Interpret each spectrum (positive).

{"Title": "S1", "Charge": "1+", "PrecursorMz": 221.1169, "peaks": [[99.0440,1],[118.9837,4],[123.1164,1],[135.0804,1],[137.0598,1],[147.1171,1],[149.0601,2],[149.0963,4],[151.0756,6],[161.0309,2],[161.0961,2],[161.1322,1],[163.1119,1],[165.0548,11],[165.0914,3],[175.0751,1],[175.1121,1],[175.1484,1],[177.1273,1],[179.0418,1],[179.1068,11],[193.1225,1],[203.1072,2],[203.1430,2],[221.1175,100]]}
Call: Ion formula C13H17O3+; adduct and structure open. Confidence 1.00. It comes off at 12.2 min.
Annotated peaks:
- m/z 99.0440 C5H7O2+
- m/z 123.1164 C9H15+ (loss of C4H2O3)
- m/z 135.0804 C9H11O+ (loss of C4H6O2)
- m/z 137.0598 C8H9O2+ (loss of C5H8O)
- m/z 147.1171 C11H15+ (loss of C2H2O3)
- m/z 149.0601 C9H9O2+ (loss of C4H8O)
- m/z 149.0963 C10H13O+ (loss of C3H4O2)
- m/z 151.0756 C9H11O2+ (loss of C4H6O)
- m/z 161.0961 C11H13O+ (loss of C2H4O2)
- m/z 163.1119 C11H15O+ (loss of C2H2O2)
- m/z 165.0548 C9H9O3+ (loss of C4H8)
- m/z 165.0914 C10H13O2+ (loss of C3H4O)
- m/z 175.0751 C11H11O2+ (loss of C2H6O)
- m/z 175.1121 C12H15O+ (loss of CH2O2)
- m/z 177.1273 C12H17O+ (loss of CO2)
- m/z 179.1068 C11H15O2+ (loss of C2H2O)
- m/z 193.1225 C12H17O2+ (loss of CO)
- m/z 203.1072 C13H15O2+ (loss of H2O)
- m/z 221.1175 C13H17O3+ (precursor)

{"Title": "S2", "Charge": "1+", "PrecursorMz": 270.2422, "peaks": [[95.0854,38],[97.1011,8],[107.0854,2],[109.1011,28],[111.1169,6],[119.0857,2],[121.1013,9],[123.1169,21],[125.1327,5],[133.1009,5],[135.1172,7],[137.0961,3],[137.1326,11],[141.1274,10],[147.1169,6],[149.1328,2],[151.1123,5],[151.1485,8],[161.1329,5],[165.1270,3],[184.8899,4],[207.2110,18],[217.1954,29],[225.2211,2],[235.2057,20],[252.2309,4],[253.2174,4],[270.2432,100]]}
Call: Ion formula C16H32NO2+; adduct and structure open. Confidence 0.99. It comes off at 12.4 min.
Annotated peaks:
- m/z 95.0854 C7H11+
- m/z 97.1011 C7H13+
- m/z 107.0854 C8H11+
- m/z 109.1011 C8H13+
- m/z 111.1169 C8H15+
- m/z 119.0857 C9H11+
- m/z 121.1013 C9H13+
- m/z 123.1169 C9H15+
- m/z 125.1327 C9H17+
- m/z 133.1009 C10H13+
- m/z 135.1172 C10H15+
- m/z 137.0961 C9H13O+
- m/z 137.1326 C10H17+
- m/z 141.1274 C9H17O+
- m/z 147.1169 C11H15+
- m/z 151.1485 C11H19+
- m/z 207.2110 C15H27+ (loss of CH5NO2)
- m/z 217.1954 C16H25+ (loss of 2 H2O + NH3)
- m/z 225.2211 C15H29O+ (loss of CH3NO)
- m/z 235.2057 C16H27O+ (loss of H2O + NH3)
- m/z 253.2174 C16H29O2+ (loss of NH3)
- m/z 270.2432 C16H32NO2+ (precursor)

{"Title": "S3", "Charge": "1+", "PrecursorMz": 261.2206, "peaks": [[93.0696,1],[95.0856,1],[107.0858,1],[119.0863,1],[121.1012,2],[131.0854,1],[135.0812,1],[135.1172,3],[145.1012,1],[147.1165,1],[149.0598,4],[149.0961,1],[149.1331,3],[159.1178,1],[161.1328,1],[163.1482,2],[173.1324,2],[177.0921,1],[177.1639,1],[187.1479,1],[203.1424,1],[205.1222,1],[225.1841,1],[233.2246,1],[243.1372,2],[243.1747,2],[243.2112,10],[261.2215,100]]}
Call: Ion formula C18H29O+; adduct and structure open. Confidence 1.00. It comes off at 12.5 min.
Annotated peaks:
- m/z 93.0696 C7H9+
- m/z 95.0856 C7H11+
- m/z 107.0858 C8H11+
- m/z 119.0863 C9H11+
- m/z 121.1012 C9H13+
- m/z 131.0854 C10H11+
- m/z 135.0812 C9H11O+
- m/z 135.1172 C10H15+
- m/z 145.1012 C11H13+
- m/z 147.1165 C11H15+
- m/z 149.0961 C10H13O+
- m/z 149.1331 C11H17+
- m/z 159.1178 C12H15+
- m/z 161.1328 C12H17+
- m/z 163.1482 C12H19+ (loss of C6H10O)
- m/z 173.1324 C13H17+ (loss of C5H12O)
- m/z 177.1639 C13H21+ (loss of C5H8O)
- m/z 187.1479 C14H19+ (loss of C4H10O)
- m/z 203.1424 C14H19O+ (loss of C4H10)
- m/z 243.2112 C18H27+ (loss of H2O)
- m/z 261.2215 C18H29O+ (precursor)

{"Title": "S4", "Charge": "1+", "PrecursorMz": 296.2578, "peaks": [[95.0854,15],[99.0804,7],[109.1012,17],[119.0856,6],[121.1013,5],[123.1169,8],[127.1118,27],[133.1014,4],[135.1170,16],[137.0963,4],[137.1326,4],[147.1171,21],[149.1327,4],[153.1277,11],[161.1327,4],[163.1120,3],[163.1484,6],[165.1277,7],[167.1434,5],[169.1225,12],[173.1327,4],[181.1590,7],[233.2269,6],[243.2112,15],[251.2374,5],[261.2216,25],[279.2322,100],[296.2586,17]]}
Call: Ion formula C18H34NO2+; adduct and structure open. Confidence 0.99. It comes off at 12.6 min.
Annotated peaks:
- m/z 95.0854 C7H11+
- m/z 99.0804 C6H11O+
- m/z 109.1012 C8H13+
- m/z 119.0856 C9H11+
- m/z 121.1013 C9H13+
- m/z 123.1169 C9H15+
- m/z 127.1118 C8H15O+
- m/z 135.1170 C10H15+
- m/z 137.1326 C10H17+
- m/z 147.1171 C11H15+
- m/z 149.1327 C11H17+
- m/z 153.1277 C10H17O+
- m/z 163.1484 C12H19+
- m/z 165.1277 C11H17O+
- m/z 167.1434 C11H19O+
- m/z 169.1225 C10H17O2+
- m/z 181.1590 C12H21O+
- m/z 233.2269 C17H29+ (loss of CH5NO2)
- m/z 243.2112 C18H27+ (loss of 2 H2O + NH3)
- m/z 251.2374 C17H31O+ (loss of CH3NO)
- m/z 261.2216 C18H29O+ (loss of H2O + NH3)
- m/z 279.2322 C18H31O2+ (loss of NH3)
- m/z 296.2586 C18H34NO2+ (precursor)

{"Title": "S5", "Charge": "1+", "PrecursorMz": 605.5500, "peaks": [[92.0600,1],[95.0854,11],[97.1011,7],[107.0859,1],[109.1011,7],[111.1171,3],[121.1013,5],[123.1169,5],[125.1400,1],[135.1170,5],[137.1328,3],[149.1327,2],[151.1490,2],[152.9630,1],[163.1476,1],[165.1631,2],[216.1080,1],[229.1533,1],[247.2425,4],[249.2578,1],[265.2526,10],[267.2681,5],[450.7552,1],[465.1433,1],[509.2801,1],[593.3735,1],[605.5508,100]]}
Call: Likely formula C39H74O5 ([M+H-H2O]+, ion C39H73O4+). Class: Glycerolipids. Confidence 0.93. It comes off at 12.9 min.
Annotated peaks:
- m/z 95.0854 C7H11+
- m/z 97.1011 C7H13+
- m/z 107.0859 C8H11+
- m/z 109.1011 C8H13+
- m/z 111.1171 C8H15+
- m/z 121.1013 C9H13+
- m/z 123.1169 C9H15+
- m/z 135.1170 C10H15+
- m/z 137.1328 C10H17+
- m/z 149.1327 C11H17+
- m/z 151.1490 C11H19+
- m/z 163.1476 C12H19+
- m/z 165.1631 C12H21+
- m/z 247.2425 C18H31+
- m/z 249.2578 C18H33+
- m/z 265.2526 C18H33O+
- m/z 267.2681 C18H35O+
- m/z 605.5508 C39H73O4+ (precursor)

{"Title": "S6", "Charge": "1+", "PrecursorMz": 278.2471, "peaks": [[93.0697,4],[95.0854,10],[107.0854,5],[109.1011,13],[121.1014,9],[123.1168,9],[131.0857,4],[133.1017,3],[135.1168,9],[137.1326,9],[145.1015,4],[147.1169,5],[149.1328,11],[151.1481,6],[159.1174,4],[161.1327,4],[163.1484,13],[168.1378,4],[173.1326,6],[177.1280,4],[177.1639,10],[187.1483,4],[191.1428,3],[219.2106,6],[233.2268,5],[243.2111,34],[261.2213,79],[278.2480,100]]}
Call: Ion formula C18H32NO+; adduct and structure open. Confidence 0.98. It comes off at 13.4 min.
Annotated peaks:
- m/z 93.0697 C7H9+
- m/z 95.0854 C7H11+
- m/z 107.0854 C8H11+
- m/z 109.1011 C8H13+
- m/z 121.1014 C9H13+
- m/z 123.1168 C9H15+
- m/z 131.0857 C10H11+
- m/z 135.1168 C10H15+
- m/z 137.1326 C10H17+
- m/z 145.1015 C11H13+
- m/z 147.1169 C11H15+
- m/z 149.1328 C11H17+
- m/z 151.1481 C11H19+
- m/z 161.1327 C12H17+
- m/z 163.1484 C12H19+
- m/z 168.1378 C10H18NO+
- m/z 177.1280 C12H17O+
- m/z 177.1639 C13H21+
- m/z 219.2106 C16H27+ (loss of C2H5NO)
- m/z 233.2268 C17H29+ (loss of CH3NO)
- m/z 243.2111 C18H27+ (loss of H2O + NH3)
- m/z 261.2213 C18H29O+ (loss of NH3)
- m/z 278.2480 C18H32NO+ (precursor)

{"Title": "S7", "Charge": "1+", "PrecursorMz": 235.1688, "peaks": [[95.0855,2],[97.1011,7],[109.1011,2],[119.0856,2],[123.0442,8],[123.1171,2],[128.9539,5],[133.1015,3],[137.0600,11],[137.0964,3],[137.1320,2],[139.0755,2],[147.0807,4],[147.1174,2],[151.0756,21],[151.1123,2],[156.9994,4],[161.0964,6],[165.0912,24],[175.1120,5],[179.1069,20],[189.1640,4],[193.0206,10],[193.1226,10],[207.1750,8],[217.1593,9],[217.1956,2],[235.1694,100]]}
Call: Ion formula C15H23O2+; adduct and structure open. Confidence 1.00. It comes off at 13.6 min.
Annotated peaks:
- m/z 95.0855 C7H11+
- m/z 97.1011 C7H13+
- m/z 109.1011 C8H13+
- m/z 119.0856 C9H11+
- m/z 123.0442 C7H7O2+
- m/z 123.1171 C9H15+
- m/z 133.1015 C10H13+
- m/z 137.0600 C8H9O2+ (loss of C7H14)
- m/z 137.0964 C9H13O+ (loss of C6H10O)
- m/z 137.1320 C10H17+ (loss of C5H6O2)
- m/z 139.0755 C8H11O2+ (loss of C7H12)
- m/z 147.0807 C10H11O+ (loss of C5H12O)
- m/z 147.1174 C11H15+ (loss of C4H8O2)
- m/z 151.0756 C9H11O2+ (loss of C6H12)
- m/z 151.1123 C10H15O+ (loss of C5H8O)
- m/z 161.0964 C11H13O+ (loss of C4H10O)
- m/z 165.0912 C10H13O2+ (loss of C5H10)
- m/z 175.1120 C12H15O+ (loss of C3H8O)
- m/z 179.1069 C11H15O2+ (loss of C4H8)
- m/z 189.1640 C14H21+ (loss of CH2O2)
- m/z 193.1226 C12H17O2+ (loss of C3H6)
- m/z 207.1750 C14H23O+ (loss of CO)
- m/z 217.1593 C15H21O+ (loss of H2O)
- m/z 235.1694 C15H23O2+ (precursor)

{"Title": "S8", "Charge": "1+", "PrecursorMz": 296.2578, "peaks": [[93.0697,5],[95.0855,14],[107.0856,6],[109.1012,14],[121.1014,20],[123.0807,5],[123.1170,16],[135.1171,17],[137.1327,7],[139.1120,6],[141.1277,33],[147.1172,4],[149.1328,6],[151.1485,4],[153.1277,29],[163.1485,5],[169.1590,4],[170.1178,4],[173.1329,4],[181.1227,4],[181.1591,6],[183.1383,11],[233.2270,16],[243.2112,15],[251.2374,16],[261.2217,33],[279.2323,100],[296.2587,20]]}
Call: Ion formula C18H34NO2+; adduct and structure open. Confidence 0.99. It comes off at 13.7 min.
Annotated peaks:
- m/z 93.0697 C7H9+
- m/z 95.0855 C7H11+
- m/z 107.0856 C8H11+
- m/z 109.1012 C8H13+
- m/z 121.1014 C9H13+
- m/z 123.0807 C8H11O+
- m/z 123.1170 C9H15+
- m/z 135.1171 C10H15+
- m/z 137.1327 C10H17+
- m/z 139.1120 C9H15O+
- m/z 141.1277 C9H17O+
- m/z 147.1172 C11H15+
- m/z 149.1328 C11H17+
- m/z 151.1485 C11H19+
- m/z 153.1277 C10H17O+
- m/z 163.1485 C12H19+
- m/z 181.1591 C12H21O+
- m/z 183.1383 C11H19O2+
- m/z 233.2270 C17H29+ (loss of CH5NO2)
- m/z 243.2112 C18H27+ (loss of 2 H2O + NH3)
- m/z 251.2374 C17H31O+ (loss of CH3NO)
- m/z 261.2217 C18H29O+ (loss of H2O + NH3)
- m/z 279.2323 C18H31O2+ (loss of NH3)
- m/z 296.2587 C18H34NO2+ (precursor)

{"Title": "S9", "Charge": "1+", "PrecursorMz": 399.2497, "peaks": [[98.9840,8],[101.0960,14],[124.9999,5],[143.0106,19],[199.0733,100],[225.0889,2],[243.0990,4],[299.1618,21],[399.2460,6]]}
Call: Putatively Tri(butoxyethyl)phosphate (C18H39O7P, [M+H]+): CCCCOCCOP(=O)(OCCOCCCC)OCCOCCCC. (Organic phosphoric acids and derivatives). It comes off at 14.0 min.
Annotated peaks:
- m/z 98.9840 H4O4P+
- m/z 101.0960 C6H13O+
- m/z 124.9999 C2H6O4P+
- m/z 143.0106 C2H8O5P+
- m/z 199.0733 C6H16O5P+
- m/z 225.0889 C8H18O5P+
- m/z 243.0990 C8H20O6P+
- m/z 299.1618 C12H28O6P+

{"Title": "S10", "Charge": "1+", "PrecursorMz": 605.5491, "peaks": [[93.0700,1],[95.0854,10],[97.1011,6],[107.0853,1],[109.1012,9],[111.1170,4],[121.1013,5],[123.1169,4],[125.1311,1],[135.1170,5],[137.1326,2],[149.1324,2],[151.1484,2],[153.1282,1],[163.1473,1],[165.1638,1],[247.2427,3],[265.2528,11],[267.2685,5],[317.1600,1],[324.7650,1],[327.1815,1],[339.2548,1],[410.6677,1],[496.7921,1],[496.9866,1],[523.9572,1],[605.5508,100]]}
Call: Likely formula C39H74O5 ([M+H-H2O]+, ion C39H73O4+). Class: Glycerolipids. Confidence 0.93. It comes off at 14.0 min.
Annotated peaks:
- m/z 93.0700 C7H9+
- m/z 95.0854 C7H11+
- m/z 97.1011 C7H13+
- m/z 107.0853 C8H11+
- m/z 109.1012 C8H13+
- m/z 111.1170 C8H15+
- m/z 121.1013 C9H13+
- m/z 123.1169 C9H15+
- m/z 135.1170 C10H15+
- m/z 137.1326 C10H17+
- m/z 149.1324 C11H17+
- m/z 151.1484 C11H19+
- m/z 153.1282 C10H17O+
- m/z 163.1473 C12H19+
- m/z 165.1638 C12H21+
- m/z 247.2427 C18H31+
- m/z 265.2528 C18H33O+
- m/z 267.2685 C18H35O+
- m/z 339.2548 C20H35O4+
- m/z 605.5508 C39H73O4+ (precursor)

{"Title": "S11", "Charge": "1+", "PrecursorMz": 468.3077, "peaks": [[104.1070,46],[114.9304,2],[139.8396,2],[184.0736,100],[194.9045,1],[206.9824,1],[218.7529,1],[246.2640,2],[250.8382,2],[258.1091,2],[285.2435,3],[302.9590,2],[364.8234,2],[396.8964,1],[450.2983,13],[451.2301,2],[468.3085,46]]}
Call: lysophosphatidylcholine; LPC 14:0; C22H46NO7P; [M+H]+. It comes off at 14.3 min.
Annotated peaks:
- m/z 104.1070 C5H14NO+
- m/z 184.0736 C5H15NO4P+
- m/z 450.2983 C22H45NO6P+ (loss of H2O)
- m/z 468.3085 C22H47NO7P+ (precursor)

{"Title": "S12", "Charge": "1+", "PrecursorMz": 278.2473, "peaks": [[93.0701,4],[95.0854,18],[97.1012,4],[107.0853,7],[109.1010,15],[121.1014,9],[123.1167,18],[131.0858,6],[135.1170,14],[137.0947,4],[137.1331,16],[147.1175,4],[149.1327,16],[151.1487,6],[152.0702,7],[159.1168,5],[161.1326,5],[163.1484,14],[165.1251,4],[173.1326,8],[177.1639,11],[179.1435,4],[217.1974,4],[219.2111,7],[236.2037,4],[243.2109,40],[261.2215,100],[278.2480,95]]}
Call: Ion formula C18H32NO+; adduct and structure open. Confidence 0.99. It comes off at 14.5 min.
Annotated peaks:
- m/z 95.0854 C7H11+
- m/z 107.0853 C8H11+
- m/z 109.1010 C8H13+
- m/z 121.1014 C9H13+
- m/z 123.1167 C9H15+
- m/z 131.0858 C10H11+
- m/z 135.1170 C10H15+
- m/z 137.1331 C10H17+
- m/z 147.1175 C11H15+
- m/z 149.1327 C11H17+
- m/z 151.1487 C11H19+
- m/z 161.1326 C12H17+
- m/z 163.1484 C12H19+
- m/z 177.1639 C13H21+
- m/z 219.2111 C16H27+ (loss of C2H5NO)
- m/z 243.2109 C18H27+ (loss of H2O + NH3)
- m/z 261.2215 C18H29O+ (loss of NH3)
- m/z 278.2480 C18H32NO+ (precursor)

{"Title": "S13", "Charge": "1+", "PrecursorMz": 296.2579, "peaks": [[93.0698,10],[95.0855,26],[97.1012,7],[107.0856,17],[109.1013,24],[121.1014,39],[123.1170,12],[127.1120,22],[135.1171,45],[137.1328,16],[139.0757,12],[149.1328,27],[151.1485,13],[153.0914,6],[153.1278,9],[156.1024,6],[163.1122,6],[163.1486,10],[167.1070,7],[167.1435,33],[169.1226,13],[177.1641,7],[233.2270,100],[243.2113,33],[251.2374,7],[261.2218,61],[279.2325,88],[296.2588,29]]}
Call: Ion formula C18H34NO2+; adduct and structure open. Confidence 1.00. It comes off at 14.8 min.
Annotated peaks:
- m/z 93.0698 C7H9+
- m/z 95.0855 C7H11+
- m/z 97.1012 C7H13+
- m/z 107.0856 C8H11+
- m/z 109.1013 C8H13+
- m/z 121.1014 C9H13+
- m/z 123.1170 C9H15+
- m/z 127.1120 C8H15O+
- m/z 135.1171 C10H15+
- m/z 137.1328 C10H17+
- m/z 139.0757 C8H11O2+
- m/z 149.1328 C11H17+
- m/z 151.1485 C11H19+
- m/z 153.0914 C9H13O2+
- m/z 153.1278 C10H17O+
- m/z 156.1024 C8H14NO2+
- m/z 163.1486 C12H19+
- m/z 167.1070 C10H15O2+
- m/z 167.1435 C11H19O+
- m/z 169.1226 C10H17O2+
- m/z 177.1641 C13H21+
- m/z 233.2270 C17H29+ (loss of CH5NO2)
- m/z 243.2113 C18H27+ (loss of 2 H2O + NH3)
- m/z 251.2374 C17H31O+ (loss of CH3NO)
- m/z 261.2218 C18H29O+ (loss of H2O + NH3)
- m/z 279.2325 C18H31O2+ (loss of NH3)
- m/z 296.2588 C18H34NO2+ (precursor)

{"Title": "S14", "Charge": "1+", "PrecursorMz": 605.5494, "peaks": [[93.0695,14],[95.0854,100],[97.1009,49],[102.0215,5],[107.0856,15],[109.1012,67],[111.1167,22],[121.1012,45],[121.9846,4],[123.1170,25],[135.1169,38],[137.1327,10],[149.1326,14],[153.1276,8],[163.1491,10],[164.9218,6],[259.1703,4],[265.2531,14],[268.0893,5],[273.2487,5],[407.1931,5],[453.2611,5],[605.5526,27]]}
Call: Likely formula C39H74O5 ([M+H-H2O]+, ion C39H73O4+). Class: Glycerolipids. Confidence 0.92. It comes off at 15.3 min.
Annotated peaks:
- m/z 93.0695 C7H9+
- m/z 95.0854 C7H11+
- m/z 97.1009 C7H13+
- m/z 107.0856 C8H11+
- m/z 109.1012 C8H13+
- m/z 111.1167 C8H15+
- m/z 121.1012 C9H13+
- m/z 123.1170 C9H15+
- m/z 135.1169 C10H15+
- m/z 137.1327 C10H17+
- m/z 149.1326 C11H17+
- m/z 153.1276 C10H17O+
- m/z 163.1491 C12H19+
- m/z 259.1703 C17H23O2+
- m/z 265.2531 C18H33O+
- m/z 605.5526 C39H73O4+ (precursor)

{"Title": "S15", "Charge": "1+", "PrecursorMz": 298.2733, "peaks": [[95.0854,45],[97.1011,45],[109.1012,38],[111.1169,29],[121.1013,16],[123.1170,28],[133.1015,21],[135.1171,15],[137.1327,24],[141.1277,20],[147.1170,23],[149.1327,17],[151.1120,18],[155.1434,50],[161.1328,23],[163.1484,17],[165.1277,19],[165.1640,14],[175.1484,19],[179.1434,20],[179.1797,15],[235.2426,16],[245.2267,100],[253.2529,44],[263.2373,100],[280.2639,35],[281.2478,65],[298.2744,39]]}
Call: Ion formula C18H36NO2+; adduct and structure open. Class: Fatty Acyls. Confidence 1.00. It comes off at 16.4 min.
Candidates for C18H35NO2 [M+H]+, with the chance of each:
- CCCCCCCCCC(=O)CCCCCCCC(N)=O (in silico), p=0.13
- 10-oxooctadecanamide, CCCCCCCCC(=O)CCCCCCCCC(N)=O, p=0.03
- other, p=0.84
Annotated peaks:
- m/z 95.0854 C7H11+
- m/z 97.1011 C7H13+
- m/z 109.1012 C8H13+
- m/z 111.1169 C8H15+
- m/z 121.1013 C9H13+
- m/z 123.1170 C9H15+
- m/z 133.1015 C10H13+
- m/z 135.1171 C10H15+
- m/z 137.1327 C10H17+
- m/z 141.1277 C9H17O+
- m/z 147.1170 C11H15+
- m/z 149.1327 C11H17+
- m/z 151.1120 C10H15O+
- m/z 155.1434 C10H19O+
- m/z 161.1328 C12H17+
- m/z 163.1484 C12H19+
- m/z 165.1640 C12H21+
- m/z 179.1797 C13H23+
- m/z 235.2426 C17H31+ (loss of CH5NO2)
- m/z 245.2267 C18H29+ (loss of 2 H2O + NH3)
- m/z 253.2529 C17H33O+ (loss of CH3NO)
- m/z 263.2373 C18H31O+ (loss of H2O + NH3)
- m/z 280.2639 C18H34NO+ (loss of H2O)
- m/z 281.2478 C18H33O2+ (loss of NH3)
- m/z 298.2744 C18H36NO2+ (precursor)

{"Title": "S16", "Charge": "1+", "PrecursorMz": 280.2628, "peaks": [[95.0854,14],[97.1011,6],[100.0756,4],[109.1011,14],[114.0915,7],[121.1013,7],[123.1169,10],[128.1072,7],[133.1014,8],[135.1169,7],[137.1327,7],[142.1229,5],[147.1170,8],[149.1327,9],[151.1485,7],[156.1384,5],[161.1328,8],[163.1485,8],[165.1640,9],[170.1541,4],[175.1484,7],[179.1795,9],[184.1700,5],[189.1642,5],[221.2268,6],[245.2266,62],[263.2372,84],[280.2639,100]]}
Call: Ion formula C18H34NO+; adduct and structure open. Confidence 1.00. It comes off at 16.6 min.
Annotated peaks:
- m/z 95.0854 C7H11+
- m/z 97.1011 C7H13+
- m/z 100.0756 C5H10NO+
- m/z 109.1011 C8H13+
- m/z 114.0915 C6H12NO+
- m/z 121.1013 C9H13+
- m/z 123.1169 C9H15+
- m/z 128.1072 C7H14NO+
- m/z 133.1014 C10H13+
- m/z 135.1169 C10H15+
- m/z 137.1327 C10H17+
- m/z 142.1229 C8H16NO+
- m/z 147.1170 C11H15+
- m/z 149.1327 C11H17+
- m/z 151.1485 C11H19+
- m/z 156.1384 C9H18NO+
- m/z 163.1485 C12H19+
- m/z 165.1640 C12H21+
- m/z 170.1541 C10H20NO+
- m/z 179.1795 C13H23+
- m/z 184.1700 C11H22NO+ (loss of C7H12)
- m/z 221.2268 C16H29+ (loss of C2H5NO)
- m/z 245.2266 C18H29+ (loss of H2O + NH3)
- m/z 263.2372 C18H31O+ (loss of NH3)
- m/z 280.2639 C18H34NO+ (precursor)

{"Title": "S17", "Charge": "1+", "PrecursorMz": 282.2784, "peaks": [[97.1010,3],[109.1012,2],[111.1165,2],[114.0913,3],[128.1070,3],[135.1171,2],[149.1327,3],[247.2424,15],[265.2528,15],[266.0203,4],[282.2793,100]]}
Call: Tentative: FA 18:1 amide (C18H35NO, [M+H]+). Belongs to fatty acid amide. It comes off at 16.6 min.
Annotated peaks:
- m/z 97.1010 C7H13+
- m/z 111.1165 C8H15+
- m/z 114.0913 C6H12NO+
- m/z 135.1171 C10H15+
- m/z 149.1327 C11H17+
- m/z 247.2424 C18H31+ (loss of H2O + NH3)
- m/z 265.2528 C18H33O+ (loss of NH3)
- m/z 282.2793 C18H36NO+ (precursor)

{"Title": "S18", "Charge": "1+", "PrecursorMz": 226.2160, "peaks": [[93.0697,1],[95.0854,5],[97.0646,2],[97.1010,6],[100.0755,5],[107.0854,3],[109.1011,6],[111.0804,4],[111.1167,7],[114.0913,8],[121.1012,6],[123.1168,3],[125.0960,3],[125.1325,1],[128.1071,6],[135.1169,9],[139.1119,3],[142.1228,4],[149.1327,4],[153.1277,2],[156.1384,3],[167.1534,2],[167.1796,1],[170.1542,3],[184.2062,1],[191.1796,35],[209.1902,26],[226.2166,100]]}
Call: Ion formula C14H28NO+; adduct and structure open. Class: Fatty Acyls. Confidence 0.92. It comes off at 16.7 min.
Annotated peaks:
- m/z 95.0854 C7H11+
- m/z 97.0646 C6H9O+
- m/z 97.1010 C7H13+
- m/z 100.0755 C5H10NO+
- m/z 107.0854 C8H11+
- m/z 109.1011 C8H13+
- m/z 111.0804 C7H11O+
- m/z 111.1167 C8H15+
- m/z 114.0913 C6H12NO+
- m/z 121.1012 C9H13+
- m/z 123.1168 C9H15+
- m/z 125.0960 C8H13O+
- m/z 125.1325 C9H17+
- m/z 128.1071 C7H14NO+ (loss of C7H14)
- m/z 139.1119 C9H15O+ (loss of C5H13N)
- m/z 142.1228 C8H16NO+ (loss of C6H12)
- m/z 149.1327 C11H17+ (loss of C3H11NO)
- m/z 153.1277 C10H17O+ (loss of C4H11N)
- m/z 156.1384 C9H18NO+ (loss of C5H10)
- m/z 167.1796 C12H23+ (loss of C2H5NO)
- m/z 170.1542 C10H20NO+ (loss of C4H8)
- m/z 191.1796 C14H23+ (loss of H2O + NH3)
- m/z 209.1902 C14H25O+ (loss of NH3)
- m/z 226.2166 C14H28NO+ (precursor)

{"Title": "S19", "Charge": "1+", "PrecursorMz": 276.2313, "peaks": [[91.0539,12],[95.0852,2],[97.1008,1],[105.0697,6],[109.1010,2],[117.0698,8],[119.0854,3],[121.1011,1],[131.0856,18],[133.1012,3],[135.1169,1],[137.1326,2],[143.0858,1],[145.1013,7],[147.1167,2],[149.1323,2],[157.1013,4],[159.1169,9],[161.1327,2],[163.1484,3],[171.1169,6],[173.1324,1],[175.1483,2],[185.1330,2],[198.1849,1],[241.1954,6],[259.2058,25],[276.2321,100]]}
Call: Ion formula C18H30NO+; adduct and structure open. Confidence 0.97. It comes off at 16.7 min.
Annotated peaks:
- m/z 91.0539 C7H7+
- m/z 95.0852 C7H11+
- m/z 97.1008 C7H13+
- m/z 105.0697 C8H9+
- m/z 109.1010 C8H13+
- m/z 117.0698 C9H9+
- m/z 119.0854 C9H11+
- m/z 121.1011 C9H13+
- m/z 131.0856 C10H11+
- m/z 133.1012 C10H13+
- m/z 135.1169 C10H15+
- m/z 137.1326 C10H17+
- m/z 143.0858 C11H11+
- m/z 145.1013 C11H13+
- m/z 147.1167 C11H15+
- m/z 149.1323 C11H17+
- m/z 159.1169 C12H15+
- m/z 161.1327 C12H17+
- m/z 163.1484 C12H19+
- m/z 173.1324 C13H17+
- m/z 175.1483 C13H19+
- m/z 198.1849 C12H24NO+ (loss of C6H6)
- m/z 241.1954 C18H25+ (loss of H2O + NH3)
- m/z 259.2058 C18H27O+ (loss of NH3)
- m/z 276.2321 C18H30NO+ (precursor)

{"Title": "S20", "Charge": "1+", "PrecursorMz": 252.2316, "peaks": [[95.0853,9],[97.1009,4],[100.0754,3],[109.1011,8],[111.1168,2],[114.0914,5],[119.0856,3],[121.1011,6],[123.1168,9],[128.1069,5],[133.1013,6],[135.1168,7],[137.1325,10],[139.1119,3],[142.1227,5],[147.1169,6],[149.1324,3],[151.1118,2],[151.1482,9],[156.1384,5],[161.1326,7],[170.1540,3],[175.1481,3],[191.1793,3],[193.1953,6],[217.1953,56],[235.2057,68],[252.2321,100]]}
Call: Ion formula C16H30NO+; adduct and structure open. Class: Fatty Acyls. Confidence 0.98. It comes off at 16.8 min.
Annotated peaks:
- m/z 95.0853 C7H11+
- m/z 97.1009 C7H13+
- m/z 100.0754 C5H10NO+
- m/z 109.1011 C8H13+
- m/z 114.0914 C6H12NO+
- m/z 119.0856 C9H11+
- m/z 121.1011 C9H13+
- m/z 123.1168 C9H15+
- m/z 128.1069 C7H14NO+
- m/z 133.1013 C10H13+
- m/z 135.1168 C10H15+
- m/z 137.1325 C10H17+
- m/z 139.1119 C9H15O+
- m/z 142.1227 C8H16NO+
- m/z 149.1324 C11H17+
- m/z 151.1482 C11H19+
- m/z 156.1384 C9H18NO+ (loss of C7H12)
- m/z 170.1540 C10H20NO+ (loss of C6H10)
- m/z 175.1481 C13H19+ (loss of C3H11NO)
- m/z 191.1793 C14H23+ (loss of C2H7NO)
- m/z 193.1953 C14H25+ (loss of C2H5NO)
- m/z 217.1953 C16H25+ (loss of H2O + NH3)
- m/z 235.2057 C16H27O+ (loss of NH3)
- m/z 252.2321 C16H30NO+ (precursor)

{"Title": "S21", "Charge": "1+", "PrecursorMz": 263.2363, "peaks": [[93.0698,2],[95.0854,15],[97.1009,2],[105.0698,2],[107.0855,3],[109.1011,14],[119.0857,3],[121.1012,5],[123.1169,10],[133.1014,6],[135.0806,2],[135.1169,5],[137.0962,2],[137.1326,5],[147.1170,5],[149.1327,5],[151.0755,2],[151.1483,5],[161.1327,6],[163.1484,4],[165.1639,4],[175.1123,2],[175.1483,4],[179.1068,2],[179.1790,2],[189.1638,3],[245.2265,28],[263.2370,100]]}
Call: Ion formula C18H31O+; adduct and structure open. Class: Fatty Acyls. Confidence 1.00. It comes off at 16.9 min.
Annotated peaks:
- m/z 93.0698 C7H9+
- m/z 95.0854 C7H11+
- m/z 97.1009 C7H13+
- m/z 105.0698 C8H9+
- m/z 107.0855 C8H11+
- m/z 109.1011 C8H13+
- m/z 119.0857 C9H11+
- m/z 121.1012 C9H13+
- m/z 123.1169 C9H15+
- m/z 133.1014 C10H13+
- m/z 135.0806 C9H11O+
- m/z 135.1169 C10H15+
- m/z 137.0962 C9H13O+
- m/z 137.1326 C10H17+
- m/z 147.1170 C11H15+
- m/z 149.1327 C11H17+
- m/z 151.1483 C11H19+
- m/z 161.1327 C12H17+
- m/z 163.1484 C12H19+
- m/z 165.1639 C12H21+ (loss of C6H10O)
- m/z 175.1483 C13H19+ (loss of C5H12O)
- m/z 179.1790 C13H23+ (loss of C5H8O)
- m/z 189.1638 C14H21+ (loss of C4H10O)
- m/z 245.2265 C18H29+ (loss of H2O)
- m/z 263.2370 C18H31O+ (precursor)

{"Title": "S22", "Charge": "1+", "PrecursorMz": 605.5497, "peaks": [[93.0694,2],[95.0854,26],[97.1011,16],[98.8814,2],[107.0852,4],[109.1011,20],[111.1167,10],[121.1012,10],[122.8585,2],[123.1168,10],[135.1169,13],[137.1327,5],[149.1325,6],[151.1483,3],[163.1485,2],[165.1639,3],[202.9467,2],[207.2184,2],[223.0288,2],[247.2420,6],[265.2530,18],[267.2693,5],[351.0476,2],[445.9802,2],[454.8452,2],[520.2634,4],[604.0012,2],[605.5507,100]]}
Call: Likely formula C39H74O5 ([M+H-H2O]+, ion C39H73O4+). Class: Glycerolipids. Confidence 0.93. It comes off at 17.2 min.
Annotated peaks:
- m/z 93.0694 C7H9+
- m/z 95.0854 C7H11+
- m/z 97.1011 C7H13+
- m/z 107.0852 C8H11+
- m/z 109.1011 C8H13+
- m/z 111.1167 C8H15+
- m/z 121.1012 C9H13+
- m/z 123.1168 C9H15+
- m/z 135.1169 C10H15+
- m/z 137.1327 C10H17+
- m/z 149.1325 C11H17+
- m/z 151.1483 C11H19+
- m/z 163.1485 C12H19+
- m/z 165.1639 C12H21+
- m/z 247.2420 C18H31+
- m/z 265.2530 C18H33O+
- m/z 267.2693 C18H35O+
- m/z 605.5507 C39H73O4+ (precursor)

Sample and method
Sample origin: Homo sapiens
Instrument: LTQ Orbitrap Velos
Preparation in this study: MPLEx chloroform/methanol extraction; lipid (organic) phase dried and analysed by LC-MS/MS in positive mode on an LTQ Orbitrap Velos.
This injection: time: 24 hours; treatment: MERS-CoV expressing RFP infection; material: Calu-3 2B4 cells; method: lipidomics, positive mode
Project: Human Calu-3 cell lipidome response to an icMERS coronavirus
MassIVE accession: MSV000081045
